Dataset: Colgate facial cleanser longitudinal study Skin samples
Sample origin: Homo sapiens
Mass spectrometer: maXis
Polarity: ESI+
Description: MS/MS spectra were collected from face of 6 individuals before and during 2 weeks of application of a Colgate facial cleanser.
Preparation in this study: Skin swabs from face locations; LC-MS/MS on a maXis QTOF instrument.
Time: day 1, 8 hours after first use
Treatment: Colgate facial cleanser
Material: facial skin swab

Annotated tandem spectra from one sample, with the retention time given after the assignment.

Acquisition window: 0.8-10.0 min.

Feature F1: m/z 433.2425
431.2054 51
417.2684 41
417.2456 43
416.2392 126
415.2330 443 C21H35O8+ loss of H2O
398.2328 48
397.2209 190 C21H33O7+ loss of 2 H2O
301.1599 52
246.1440 147
245.1381 999 C12H21O5+
239.1379 51
235.1364 70
228.1350 123
227.1266 439 C12H19O4+
189.1148 172
172.1055 61
171.1004 122 C9H15O3+
126.1009 41
-> Tentative composition C21H37O9+. Elutes at 4.3 min.

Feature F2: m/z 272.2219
272.2209 999 C15H30NO3+ (precursor)
254.1888 76
189.1221 159
185.1485 219
181.1574 247 C12H21O+ loss of C3H9NO2
151.0739 184
135.1189 114
97.0973 38
90.0539 472 C3H8NO2+
-> Likely formula C15H29NO3 ([M+H]+, ion C15H30NO3+). Elutes at 5.8 min.
Candidates for C15H29NO3 [M+H]+, with the chance of each: N-Dodecanoyl-N-methylglycine, CCCCCCCCCCCC(=O)N(C)CC(=O)O 0.19 | 2-(dodecanoylamino)propanoic acid, CCCCCCCCCCCC(=O)NC(C)C(=O)O 0.04 | not listed 0.77

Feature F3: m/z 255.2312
255.2310 628 C16H31O2+ (precursor)
238.2234 199
237.2195 999 C16H29O+ loss of H2O
219.2108 936 C16H27+ loss of 2 H2O
195.2127 193
181.1604 220
171.1355 137
167.1395 321
163.1446 206
153.1275 158 C10H17O+
149.1308 144
139.1112 196 C9H15O+
135.1138 275
129.0920 148 C7H13O2+
121.1033 196
111.0451 285
97.1019 217 C7H13+
97.0652 160 C6H9O+
-> Composition C16H31O2+; not identified further. Elutes at 6.1 min.

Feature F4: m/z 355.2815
355.2811 999 C21H39O4+ (precursor)
353.2720 12
337.2714 23 C21H37O3+ loss of H2O
331.3023 29
281.2470 12 C18H33O2+ loss of C3H6O2
264.2402 26
263.2357 178 C18H31O+ loss of C3H8O3
246.2285 36
245.2266 142 C18H29+
189.1638 14 C14H21+
179.1790 15 C13H23+
175.1490 16 C13H19+
161.1349 15
121.1007 14 C9H13+
119.0852 26 C9H11+
109.0990 11
107.0868 18
97.0636 12 C6H9O+
-> Composition C21H39O4+; not identified further. Elutes at 7.1 min.

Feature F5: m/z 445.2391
445.2415 999 C20H38NaO9+ (precursor)
387.2334 38 C18H36NaO7+ loss of C2H2O2
342.3052 7
341.3215 6
327.2146 6
325.1960 6 C16H30NaO5+
321.1392 7
320.1363 10
319.1339 114 C12H24NaO8+
275.1089 6 C10H20NaO7+
246.1402 6
227.1315 6
207.1687 6
171.1353 5
145.0826 5
-> Likely formula C20H38O9 ([M+Na]+, ion C20H38NaO9+). Elutes at 5.0 min.
Candidates for C20H38O9 [M+Na]+, with the chance of each: CCCCCCCC(=O)OCCOCCOCCOCCOCCOCC(=O)O 0.45 | CCCCC(CC)C(=O)OCCOCCOCCOCCOCCOCC(=O)O 0.26 | not listed 0.29

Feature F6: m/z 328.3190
311.3188 205
310.3111 999 C20H40NO+ loss of H2O
307.2595 45
293.3185 36
283.1483 47
281.3050 51
280.2989 155 C19H38N+ loss of CH4O2
262.1890 45
239.2300 34
211.2103 84
207.1320 32
198.1922 31
191.1911 40
184.0631 46
171.1365 37
128.1018 34
109.0655 38
106.0517 43
-> Composition C20H42NO2+; not identified further. Elutes at 6.2 min.
Candidates for C20H41NO2 [M+H]+, with the chance of each: N,N-Dimethylsphingosine, CCCCCCCCCCCCCC=CC(O)C(CO)N(C)C 0.12 | 2-(methylamino)nonadec-4-ene-1,3-diol, CCCCCCCCCCCCCCC=CC(O)C(CO)NC 0.04 | not listed 0.84

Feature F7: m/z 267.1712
265.1789 34
251.2006 41
251.1571 46
249.1954 153
249.1451 116
249.1087 45
243.0649 30
221.1514 48
191.1028 46
170.1184 58
135.1173 79 C10H15+
125.0946 119
121.0619 46
116.9948 100
109.1035 51
98.9849 999 H4O4P+
95.1285 59
-> Likely formula C12H27O4P ([M+H]+, ion C12H28O4P+). Elutes at 5.2 min.
Candidates for C12H27O4P [M+H]+, with the chance of each: Tributyl phosphate, CCCCOP(=O)(OCCCC)OCCCC 0.15 | not listed 0.85

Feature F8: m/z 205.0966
205.0954 187 C11H13N2O2+ (precursor)
189.0720 120
188.0698 999 C11H10NO2+ loss of NH3
159.0917 32
146.0592 89 C9H8NO+ loss of C2H5NO
-> Composition C11H13N2O2+; not identified further. Elutes at 1.4 min.

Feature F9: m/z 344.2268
344.2290 180 C14H34NO8+ (precursor)
329.2093 44
328.2019 146
327.2016 999 C14H31O8+ loss of NH3
283.1715 46
221.1358 47
187.1089 51
185.0772 36
177.1129 143 C8H17O4+ (*CCOCCOCCOCCO)
163.0776 97
133.0858 134 C6H13O3+ (*CCOCCOCCO)
89.0590 73 C4H9O2+ (*CCOCCO)
-> [M+NH4]+ of C14H30O8: heptaethylene glycol, OCCOCCOCCOCCOCCOCCOCCO. Elutes at 2.2 min.
Candidates for C14H30O8 [M+NH4]+, with the chance of each: heptaethylene glycol, OCCOCCOCCOCCOCCOCCOCCO 0.95 | not listed 0.05

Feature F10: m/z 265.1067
235.0961 139 C13H15O4+ loss of CH2O
229.1317 62
223.0706 65
220.1068 60
217.0853 175 C13H13O3+ loss of CH4O2
209.1193 82
206.0828 75
205.0841 999 C12H13O3+ loss of C2H4O2
203.0727 65
191.0633 97
190.0629 323
174.0661 52
173.0577 582
172.0512 50
167.1075 44 C10H15O2+ loss of C4H2O3
137.0587 53 C8H9O2+
117.0695 94 C9H9+
109.0604 45
-> Composition C14H17O5+; not identified further. Elutes at 3.1 min.

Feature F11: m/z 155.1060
155.1059 999 C9H15O2+ (precursor)
137.0954 137 C9H13O+ loss of H2O
119.0891 83
109.1007 286 C8H13+ loss of CH2O2
99.0792 89 C6H11O+ loss of C3H4O
95.0861 428 C7H11+ loss of C2H4O2
85.0278 65 C4H5O2+ loss of C5H10
-> Composition C9H15O2+; not identified further. Elutes at 3.6 min.

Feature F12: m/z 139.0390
139.0393 999 C7H7O3+ (precursor)
121.0282 471 C7H5O2+ loss of H2O
97.0658 34
95.9766 44
94.0724 33
-> Composition C7H7O3+; not identified further. Possibly formed in the source. Elutes at 3.0 min.

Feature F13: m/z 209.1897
209.1898 999 C14H25O+ (precursor)
191.1796 421 C14H23+ loss of H2O
153.1290 47
153.0900 54
149.1148 69
139.1144 100
137.1322 43 C10H17+ loss of C4H8O
135.1165 62 C10H15+ loss of C4H10O
121.0977 41
109.1014 254 C8H13+
99.0809 78 C6H11O+
95.0875 64
93.0669 64
-> Composition C14H25O+; not identified further. Elutes at 6.6 min.

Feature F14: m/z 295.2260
295.2239 762 C18H31O3+ (precursor)
278.2196 123
277.2151 999 C18H29O2+ loss of H2O
261.0892 69
259.2112 111
205.0706 64
189.1099 143
185.1308 84
182.1263 64
179.1405 138
173.1344 68
171.1147 76
147.1188 87
125.0918 67
111.0783 72
99.0777 231
95.0818 101
93.0680 84
-> Composition C18H31O3+; not identified further. Elutes at 4.2 min.

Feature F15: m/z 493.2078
493.2089 507 C20H38NaO10S+ (precursor)
473.3206 42
459.3116 55
416.2363 39
413.2472 58 C20H38NaO7+ loss of SO3
396.2447 248
395.2428 999 C20H36NaO6+ loss of H2O4S
367.2488 52
313.2353 406
268.1609 36
267.1338 41
235.1342 43
225.1297 38
215.1811 37
199.1670 40
187.1112 40
171.1348 63
109.0658 46 C7H9O+
-> Likely formula C20H38O10S ([M+Na]+, ion C20H38NaO10S+). Elutes at 5.2 min.

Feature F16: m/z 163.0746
163.0762 999 C10H11O2+ (precursor)
139.9788 31
131.0484 102 C9H7O+ loss of CH4O
105.0339 225 C7H5O+ loss of C3H6O
-> Composition C10H11O2+; not identified further. Possibly formed in the source. Elutes at 4.1 min.

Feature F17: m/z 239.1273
239.1265 139 C13H19O4+ (precursor)
164.0776 166
163.0745 999 C10H11O2+ loss of C3H8O2
117.0910 189 C6H13O2+
105.0336 168 C7H5O+
99.0831 34
-> Likely formula C13H18O4 ([M+H]+, ion C13H19O4+). Elutes at 4.1 min.
Candidates for C13H18O4 [M+H]+, with the chance of each: 1-(2-hydroxypropoxy)propan-2-yl benzoate, CC(O)COCC(C)OC(=O)c1ccccc1 0.30 | 3-(3-hydroxypropoxy)propyl benzoate, O=C(OCCCOCCCO)c1ccccc1 0.12 | 2-(2-hydroxypropoxy)propyl benzoate, CC(O)COC(C)COC(=O)c1ccccc1 0.06 | 1-(1-hydroxypropan-2-yloxy)propan-2-yl benzoate, CC(CO)OCC(C)OC(=O)c1ccccc1 0.06 | 2-(1-hydroxypropan-2-yloxy)propyl benzoate, CC(CO)OC(C)COC(=O)c1ccccc1 0.03 | not listed 0.43

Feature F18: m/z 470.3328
470.3335 352 C22H48NO9+ (precursor)
454.3134 51
453.3067 275 C22H45O9+ loss of NH3
177.1115 37
172.1409 132
171.1375 999 C10H19O2+
-> Likely formula C22H44O9 ([M+NH4]+, ion C22H48NO9+). Class: Fatty Acyls. Elutes at 5.0 min.
Candidates for C22H44O9 [M+NH4]+, with the chance of each: CCCCCCCC(=O)OCCOCCOCCOCCOCCOCCOCCO 0.49 | CCCCC(CC)C(=O)OCCOCCOCCOCCOCCOCCOCCO 0.25 | not listed 0.26

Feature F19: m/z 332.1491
314.1738 61
311.1900 76
293.1732 113
289.1073 78 C16H17O5+ loss of C2H5N
272.0591 106
267.2204 75
255.2273 89
247.2357 117
237.0780 47
150.0589 120
149.0589 999 C9H9O2+
-> Composition C18H22NO5+; not identified further. Elutes at 0.9 min.

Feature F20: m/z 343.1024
343.1072 94
341.2715 69
341.2029 87
325.2097 40
325.0930 163 C15H17O8+ loss of H2O
321.1152 47
228.1700 40
213.1587 88
207.0086 42
199.0583 44 C9H11O5+
185.1657 92
182.0505 91
181.0493 999 C9H9O4+
164.0750 42
163.0757 259 C10H11O2+
155.0713 38
109.0276 74 C6H5O2+
95.0485 41 C6H7O+
-> Composition C15H19O9+; not identified further. Elutes at 2.8 min.

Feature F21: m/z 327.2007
327.2019 999 C14H31O8+ (precursor)
284.1776 10
283.1756 34 C12H27O7+ loss of C2H4O
239.1506 29 C10H23O6+ loss of C4H8O2
222.1420 10
221.1391 39 C10H21O5+
195.1223 11 C8H19O5+
178.1155 22
177.1111 200 C8H17O4+
134.0873 14
133.0852 249 C6H13O3+
107.0686 8
89.0584 84 C4H9O2+
-> Composition C14H31O8+; not identified further. Elutes at 2.3 min.

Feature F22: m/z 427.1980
427.2021 84 C18H35O9S+ (precursor)
288.0408 77
287.0432 414 C8H15O9S+
269.0304 113 C8H13O8S+
251.0212 38
247.2262 113 C14H31O3+
226.0098 98
225.0046 999 C6H9O7S+
198.9851 37
171.1404 64
146.0526 48
145.0484 230 C6H9O4+
143.0323 280
107.0695 211 C4H11O3+
87.0474 35
85.1005 47 C6H13+
-> Likely formula C18H34O9S ([M+H]+, ion C18H35O9S+). Elutes at 5.1 min.
Candidates for C18H34O9S [M+H]+, with the chance of each: CCCCCCCCCCOCCOCCOC(=O)CC(C(=O)O)S(=O)(=O)O (in silico) 0.09 | CCCCCCCCCCOCCOCCOC(=O)C(CC(=O)O)S(=O)(=O)O (in silico) 0.09 | not listed 0.82

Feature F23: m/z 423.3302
423.3317 999 C22H47O7+ (precursor)
379.3004 45
342.2686 29
341.2691 84 C20H37O4+ loss of C2H10O3
284.1744 31
283.1754 274 C12H27O7+
274.2398 42
273.2393 97
239.1457 60
230.2244 31
229.2134 182
221.1342 42
185.1894 64 C12H25O+
177.1120 181 C8H17O4+
141.1607 49
133.0860 293 C6H13O3+
89.0596 176 C4H9O2+
85.0993 24
-> Likely formula C22H46O7 ([M+H]+, ion C22H47O7+). Class: Organooxygen compounds. Elutes at 6.0 min.
Candidates for C22H46O7 [M+H]+, with the chance of each: CCCCCCCCCCOCCOCCOCCOCCOCCOCCO 0.47 | CC(C)CCCCCCCOCCOCCOCCOCCOCCOCCO 0.04 | CCCCCC(CCC)COCCOCCOCCOCCOCCOCCO 0.04 | not listed 0.45

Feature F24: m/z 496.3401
496.3369 999 C24H51NO7P+ (precursor)
494.2444 37
481.3620 39
478.3316 54 C24H49NO6P+ loss of H2O
463.2716 40
462.2819 33
459.3139 28
436.2346 38
356.0698 30
314.2762 32
313.2735 33 C19H37O3+
288.1756 38
258.1155 34
186.0836 44
185.0718 34
184.0728 493 C5H15NO4P+
109.0978 31
104.1078 271 C5H14NO+
-> Level 3: LPC 16:0 | C24H50NO7P | [M+H]+. Elutes at 5.9 min.

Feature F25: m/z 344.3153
327.3057 72
326.3066 180 C20H40NO2+ loss of H2O
309.3037 124
308.2946 999 C20H38NO+ loss of 2 H2O
306.2802 130
297.2917 52
283.2812 62
278.2806 219
276.2652 50
240.2335 126 C15H30NO+
203.1230 58
179.0435 55
164.0862 56
163.0744 155
145.0589 58
139.0737 49
123.1154 124 C9H15+
95.0878 58
-> Composition C20H42NO3+; not identified further. Elutes at 5.5 min.

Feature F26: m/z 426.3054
426.3066 103 C20H44NO8+ (precursor)
410.2880 39
409.2778 223 C20H41O8+ loss of NH3
292.1125 34
237.1425 32
211.1041 56
172.1438 93
171.1382 999 C10H19O2+
167.1434 34
127.0798 33
100.1108 32
99.0445 98 C5H7O2+
-> Likely formula C20H40O8 ([M+NH4]+, ion C20H44NO8+). Elutes at 5.0 min.
Candidates for C20H40O8 [M+NH4]+, with the chance of each: CCCCCCCC(=O)OCCOCCOCCOCCOCCOCCO 0.32 | CCCCC(CC)C(=O)OCCOCCOCCOCCOCCOCCO 0.26 | not listed 0.42

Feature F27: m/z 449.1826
449.1808 981 C18H34NaO9S+ (precursor)
392.2357 124
352.2203 259
351.2110 999 C18H32NaO5+ loss of H2O4S
329.1650 132 C13H29O7S+
322.1688 122
277.1407 132
268.2625 159
265.1091 135 C11H21O5S+
239.2000 130 C15H27O2+
211.0480 148
185.1158 119
173.0928 130
171.1377 130 C10H19O2+
165.0674 143
163.0665 126
142.0514 119
118.0889 174
-> Likely formula C18H34O9S ([M+Na]+, ion C18H34NaO9S+). This ion alone may not settle the call. Elutes at 5.2 min.
